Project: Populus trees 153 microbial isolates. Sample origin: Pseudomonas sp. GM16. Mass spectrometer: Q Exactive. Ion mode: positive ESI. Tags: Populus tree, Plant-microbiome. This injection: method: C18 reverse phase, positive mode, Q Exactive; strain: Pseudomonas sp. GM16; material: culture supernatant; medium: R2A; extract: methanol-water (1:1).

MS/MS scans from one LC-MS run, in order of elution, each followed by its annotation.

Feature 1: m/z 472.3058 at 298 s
112.0758 6 C6H10NO+
137.0599 9 C8H9O2+
246.2220 22 C17H28N+
263.2247 34 C17H29NO+•
299.2009 7 C20H27O2+
394.2744 7 C26H36NO2+
422.2694 57 C27H36NO3+
423.2744 9
440.2801 100 C27H38NO4+
441.2833 20
ID: Ion formula C28H42NO5+; adduct and structure open.

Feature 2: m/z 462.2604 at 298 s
112.1122 29 C7H14N+
120.0809 100 C8H10N+
146.0966 7 C10H12N+
156.1022 9 C8H14NO2+
190.0864 22 C11H12NO2+
259.1809 47
260.1846 5
287.1761 7
303.1707 80
304.1740 10
ID: Ion formula C27H37NNaO4+; adduct and structure open. This ion alone may not settle the call.

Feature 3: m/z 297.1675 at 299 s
111.0055 4 C3H4NaO3+
151.0368 2 C6H8NaO3+
169.0473 8 C6H10NaO4+
209.1515 5 C11H22NaO2+
235.1672 22 C13H24NaO2+
236.1704 2
261.1465 2
279.1571 25 C14H24NaO4+
280.1609 2
297.1677 100 C14H26NaO5+ precursor
ID: Likely formula C14H26O5 ([M+Na]+, ion C14H26NaO5+).

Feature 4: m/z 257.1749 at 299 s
111.0442 97 C6H7O2+
113.0234 59 C5H5O3+
123.0441 73 C7H7O2+
129.0547 38 C6H9O3+
135.1169 15 C10H15+
153.1275 100 C10H17O+
161.1326 35 C12H17+
175.1483 17 C13H19+
221.1538 35 C14H21O2+
239.1644 47 C14H23O3+
ID: Likely formula C14H24O4 ([M+H]+, ion C14H25O4+).

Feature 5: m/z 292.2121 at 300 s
111.0442 75 C6H7O2+
113.0234 15 C5H5O3+
123.0442 10 C7H7O2+
129.0547 100 C6H9O3+
153.1276 7 C10H17O+
161.1327 8 C12H17+
221.1539 28 C14H21O2+
239.1645 50 C14H23O3+
240.1679 5
257.1750 12 C14H25O4+
ID: Likely formula C14H26O5 ([M+NH4]+, ion C14H30NO5+).

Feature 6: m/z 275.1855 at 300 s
111.0442 100 C6H7O2+
112.0475 4
113.0234 30 C5H5O3+
123.0442 16 C7H7O2+
129.0547 68 C6H9O3+
153.1276 17 C10H17O+
161.1327 12 C12H17+
175.1484 6 C13H19+
221.1539 15 C14H21O2+
239.1645 19 C14H23O3+
ID: Likely formula C14H26O5 ([M+H]+, ion C14H27O5+).

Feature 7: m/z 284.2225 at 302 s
122.0601 7 C7H8NO+
140.0707 100 C7H10NO2+
141.0740 4
248.2012 11 C16H26NO+
266.2118 30 C16H28NO2+
267.2155 3
284.2224 45 C16H30NO3+ precursor
ID: Likely formula C16H29NO3 ([M+H]+, ion C16H30NO3+).

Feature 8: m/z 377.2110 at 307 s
116.0166 16 C4H6NOS+
121.1014 6 C9H13+
144.0116 19 C5H6NO2S+
162.0222 75 C5H8NO3S+
163.1483 10 C12H19+
181.1589 100 C12H21O+
182.1624 6
256.1732 19 C14H26NOS+
274.1837 12 C14H28NO2S+
284.1683 10 C15H26NO2S+
ID: Likely formula C17H32N2O5S ([M+H]+, ion C17H33N2O5S+).
Candidates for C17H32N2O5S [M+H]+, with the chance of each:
  CCCCCCCCCC(O)CC(=O)NC(CS)C(=O)NCC(=O)O (in silico) 0.10
  not listed 0.90

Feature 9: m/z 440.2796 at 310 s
245.2143 3
246.2219 4
263.2251 3
278.1544 3
376.2640 8 C26H34NO+
378.2806 3
404.2594 3
422.2695 100 C27H36NO3+
423.2739 19
440.2801 51 C27H38NO4+ precursor
ID: Ion formula C27H38NO4+; adduct and structure open. Likely class: Carboxylic acids and derivatives.

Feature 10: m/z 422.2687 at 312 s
123.0807 6 C8H11O+
160.1121 4 C11H14N+
161.1203 8 C11H15N+•
245.2140 15 C17H27N+•
246.2216 9 C17H28N+
247.2060 4 C17H27O+
302.2115 7 C19H28NO2+
378.2797 5 C26H36NO+
404.2581 8 C27H34NO2+
422.2695 100 C27H36NO3+ precursor
ID: Ion formula C27H36NO3+; adduct and structure open.

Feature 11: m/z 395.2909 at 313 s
136.0759 12 C8H10NO+
218.1907 11 C15H24N+
220.2063 11 C15H26N+
246.1857 13 C16H24NO+
267.1707 9 C14H23N2O3+
349.2856 2
377.2803 100 C22H37N2O3+
378.2836 16
395.2919 4 C22H39N2O4+ precursor
ID: Ion formula C22H39N2O4+; adduct and structure open. Likely class: Carboxylic acids and derivatives.

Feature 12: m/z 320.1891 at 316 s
107.0857 12 C8H11+
111.0806 10 C7H11O+
121.1013 10 C9H13+
135.1169 9 C10H15+
163.1483 91 C12H19+
171.1204 30 C10H19S+
181.1588 100 C12H21O+
199.1694 25 C12H23O2+
279.1201 10
303.1627 46 C15H27O4S+
ID: Ion formula C15H30NO4S+; adduct and structure open.

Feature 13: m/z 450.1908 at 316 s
123.0805 6 C8H11O+
131.0493 34 C9H7O+
133.0647 7 C9H9O+
149.0599 25 C9H9O2+
177.0548 100 C10H9O3+
178.0581 6
185.0963 7 C13H13O+
221.0962 8 C16H13O+
257.1175 34 C16H17O3+
431.2990 9
ID: Likely formula C26H24O6 ([M+NH4]+, ion C26H28NO6+).

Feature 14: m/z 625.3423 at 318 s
255.1320 3 C10H20N2NaO4+
321.2162 1 C16H30N2NaO3+
393.2001 12 C18H30N2NaO6+
411.2103 4
494.2481 2 C22H37N3NaO8+
512.2583 35 C22H39N3NaO9+
513.2618 5
581.3160 3 C26H46N4NaO9+
607.3301 2 C28H48N4NaO9+
625.3427 100 C28H50N4NaO10+ precursor
ID: Likely formula C28H50N4O10 ([M+Na]+, ion C28H50N4NaO10+). This ion alone may not settle the call.

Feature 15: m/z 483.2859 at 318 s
120.0809 12 C8H10N+
121.0285 22 C7H5O2+
300.2325 19 C20H30NO+
396.2902 100 C26H38NO2+
397.2936 17
422.2693 15 C27H36NO3+
438.2642 33 C27H36NO4+
439.2701 13
466.2590 24 C28H36NO5+
483.2866 26 C28H39N2O5+ precursor
ID: Tentative composition C28H39N2O5+.

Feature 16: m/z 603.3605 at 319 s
132.1020 9 C6H14NO2+
171.0766 9 C7H11N2O3+
189.0871 33 C7H13N2O4+
217.0822 37 C8H13N2O5+
228.1961 100 C13H26NO2+
233.1499 24 C10H21N2O4+
256.1909 64 C14H26NO3+
284.1607 9 C13H22N3O4+
330.1663 34 C14H24N3O6+
371.2181 19 C18H31N2O6+
ID: Likely formula C28H50N4O10 ([M+H]+, ion C28H51N4O10+).

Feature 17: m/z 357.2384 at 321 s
140.0707 100 C7H10NO2+
141.0740 5
206.1907 5 C14H24N+
250.1803 6 C15H24NO2+
252.1961 8 C15H26NO2+
268.1910 37 C15H26NO3+
269.1944 5
295.2384 10 C17H31N2O2+
339.2281 7 C18H31N2O4+
357.2388 11 C18H33N2O5+ precursor
ID: Likely formula C18H32N2O5 ([M+H]+, ion C18H33N2O5+). Likely class: Carboxylic acids and derivatives.

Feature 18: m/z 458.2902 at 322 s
245.2140 13 C17H27N+•
246.2219 17 C17H28N+
247.2060 8 C17H27O+
263.2246 17 C17H29NO+•
412.2849 7 C26H38NO3+
422.2693 65 C27H36NO3+
423.2528 12 C27H35O4+
440.2799 100 C27H38NO4+
441.2834 16
458.2903 24 C27H40NO5+ precursor
ID: Ion formula C27H40NO5+; adduct and structure open.

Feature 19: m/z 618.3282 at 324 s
148.0758 16 C9H10NO+
197.1537 4
242.1178 48 C15H16NO2+
243.1214 5
260.1286 8 C15H18NO3+
404.1705 9 C21H26NO7+
438.2644 13 C27H36NO4+
439.2682 3
456.2749 100 C27H38NO5+
457.2783 21
ID: Ion formula C33H48NO10+; adduct and structure open.

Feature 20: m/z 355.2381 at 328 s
140.0707 4 C7H10NO2+
208.2063 73 C14H26N+
209.2097 5
227.1183 3
268.1910 3
308.9002 3
311.2155 4
337.2278 38 C22H29N2O+
338.2318 5
355.2385 100 C22H31N2O2+ precursor
ID: Ion formula C22H31N2O2+; adduct and structure open.

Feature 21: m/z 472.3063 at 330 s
245.2142 20 C17H27N+•
246.2221 35 C17H28N+
247.2061 61 C17H27O+
378.2797 14 C26H36NO+
422.2696 100 C27H36NO3+
423.2735 16
425.2691 24 C27H37O4+
440.2802 45 C27H38NO4+
454.2958 86 C28H40NO4+
455.2997 17
ID: Ion formula C28H42NO5+; adduct and structure open.

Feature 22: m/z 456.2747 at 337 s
107.0493 10 C7H7O+
214.1229 8 C14H16NO+
222.1856 8 C14H24NO+
376.2640 12 C26H34NO+
392.2594 6 C26H34NO2+
420.2538 48 C27H34NO3+
421.2582 9
438.2645 100 C27H36NO4+
439.2681 22
456.2752 56 C27H38NO5+ precursor
ID: Ion formula C27H38NO5+; adduct and structure open.

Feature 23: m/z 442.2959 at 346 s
161.1202 7
245.2141 13 C17H27N+•
263.2246 19 C17H29NO+•
388.2640 7 C27H34NO+
406.2745 56 C27H36NO2+
407.2578 10 C27H35O3+
407.2788 8
424.2850 100 C27H38NO3+
425.2888 17
442.2956 22 C27H40NO4+ precursor
ID: Likely formula C27H39NO4 ([M+H]+, ion C27H40NO4+).

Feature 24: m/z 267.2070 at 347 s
123.0554 27 C6H7N2O+
123.0806 5 C8H11O+
125.0711 31 C6H9N2O+
204.1749 6 C14H22N+
222.1856 86 C14H24NO+
223.1890 7
231.1859 5 C15H23N2+
249.1964 100 C15H25N2O+
250.2002 10
267.2071 5 C15H27N2O2+ precursor
ID: Likely formula C15H26N2O2 ([M+H]+, ion C15H27N2O2+).

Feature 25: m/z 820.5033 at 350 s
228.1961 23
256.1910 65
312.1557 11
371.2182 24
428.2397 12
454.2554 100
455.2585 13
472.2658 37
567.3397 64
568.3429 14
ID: No confident match or formula.

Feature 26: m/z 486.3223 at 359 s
161.1203 8
273.2457 14 C19H31N+•
274.2533 20 C19H32N+
291.2561 17 C19H33NO+•
292.2634 8 C19H34NO+
450.3009 55 C29H40NO3+
451.3041 10
468.3116 100 C29H42NO4+
469.3150 19
486.3224 16 C29H44NO5+ precursor
ID: Ion formula C29H44NO5+; adduct and structure open.

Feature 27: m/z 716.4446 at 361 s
189.0871 13 C7H13N2O4+
217.0822 10 C8H13N2O5+
228.1961 54 C13H26NO2+
245.1862 12 C12H25N2O3+
256.1909 100 C14H26NO3+
257.1944 8
312.1556 13 C14H22N3O5+
371.2180 33 C18H31N2O6+
454.2551 43 C22H36N3O7+
472.2657 10 C22H38N3O8+
ID: Likely formula C34H61N5O11 ([M+H]+, ion C34H62N5O11+).

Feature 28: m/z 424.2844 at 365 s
123.0418 8
123.0805 4 C8H11O+
245.2140 6
263.2247 4
360.2689 75 C26H34N+
361.2718 12
388.2636 15 C27H34NO+
406.2745 77 C27H36NO2+
407.2798 10
424.2851 100 C27H38NO3+ precursor
ID: Likely formula C27H37NO3 ([M+H]+, ion C27H38NO3+).

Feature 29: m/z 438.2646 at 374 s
222.1856 7 C14H24NO+
223.1696 7 C14H23O2+
224.1731 2
248.2011 3 C16H26NO+
376.2641 8 C26H34NO+
392.2588 2 C26H34NO2+
402.2435 3 C27H32NO2+
420.2540 28 C27H34NO3+
421.2573 6
438.2646 100 C27H36NO4+ precursor
ID: Ion formula C27H36NO4+; adduct and structure open.

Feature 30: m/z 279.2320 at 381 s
107.0857 36 C8H11+
109.1014 58 C8H13+
121.1013 36 C9H13+
123.1170 35 C9H15+
135.0806 39 C9H11O+
149.0963 33 C10H13O+
219.2111 42 C16H27+
243.2111 44 C18H27+
261.2217 40 C18H29O+
279.2322 100 C18H31O2+ precursor
ID: Ion formula C18H31O2+; adduct and structure open.

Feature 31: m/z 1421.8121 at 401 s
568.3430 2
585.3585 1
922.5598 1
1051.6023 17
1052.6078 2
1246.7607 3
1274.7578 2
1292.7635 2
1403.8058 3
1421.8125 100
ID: Unassigned.

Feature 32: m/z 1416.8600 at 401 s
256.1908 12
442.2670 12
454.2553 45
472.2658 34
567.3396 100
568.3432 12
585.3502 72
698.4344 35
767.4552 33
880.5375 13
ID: No annotation.

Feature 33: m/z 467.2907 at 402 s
131.0493 9 C9H7O+
149.0600 8 C9H9O2+
177.0548 20 C10H9O3+
246.2220 52 C17H28N+
247.2252 5
273.2328 100 C18H29N2+
274.2364 10
422.2693 10 C27H36NO3+
440.2791 4 C27H38NO4+
449.2805 12 C28H37N2O3+
ID: Tentative composition C28H39N2O4+.

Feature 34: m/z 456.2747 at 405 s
122.0602 25 C7H8NO+
177.0548 12 C10H9O3+
197.1538 11 C12H21O2+
214.1229 10 C14H16NO+
242.1178 15 C15H16NO2+
262.2169 33 C17H28NO+
325.2166 20 C22H29O2+
343.2271 11 C22H31O3+
438.2645 12 C27H36NO4+
456.2749 100 C27H38NO5+ precursor
ID: Ion formula C27H38NO5+; adduct and structure open.

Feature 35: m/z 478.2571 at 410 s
101.0598 8 C5H9O2+
111.0804 6 C7H11O+
113.0599 8 C6H9O2+
115.0755 9 C6H11O2+
123.0806 15 C8H11O+
199.0365 9 C10H8NaO3+
283.1907 7 C16H27O4+
284.1988 37 C17H27NNaO+
460.2465 17 C27H35NNaO4+
478.2572 100 C27H37NNaO5+ precursor
ID: Ion formula C27H37NNaO5+; adduct and structure open. This ion alone may not settle the call.

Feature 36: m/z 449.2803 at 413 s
113.0598 1 C6H9O2+
115.0754 1
123.0806 1 C8H11O+
157.0863 1
376.2648 1
403.2751 1 C27H35N2O+
422.2694 24 C27H36NO3+
423.2729 4
431.2697 1 C28H35N2O2+
449.2804 100 C28H37N2O3+ precursor
ID: Tentative composition C28H37N2O3+.

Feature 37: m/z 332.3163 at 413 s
101.0597 1 C5H9O2+
122.0812 4 C4H12NO3+
123.0804 2 C8H11O+
149.0599 5
169.0860 2
284.2950 11 C18H38NO+
285.2987 1
308.9008 2
314.3059 2 C19H40NO2+
332.3162 100 C19H42NO3+ precursor
ID: Tentative composition C19H42NO3+.

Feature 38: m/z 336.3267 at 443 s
101.0599 5
109.0650 3 C7H9O+
115.0754 6
123.0805 12 C8H11O+
125.0599 5
208.2063 17 C14H26N+
224.2012 31 C14H26NO+
295.1157 19
318.3161 4 C22H40N+
336.3266 100 C22H42NO+ precursor
ID: Likely formula C22H41NO ([M+H]+, ion C22H42NO+).
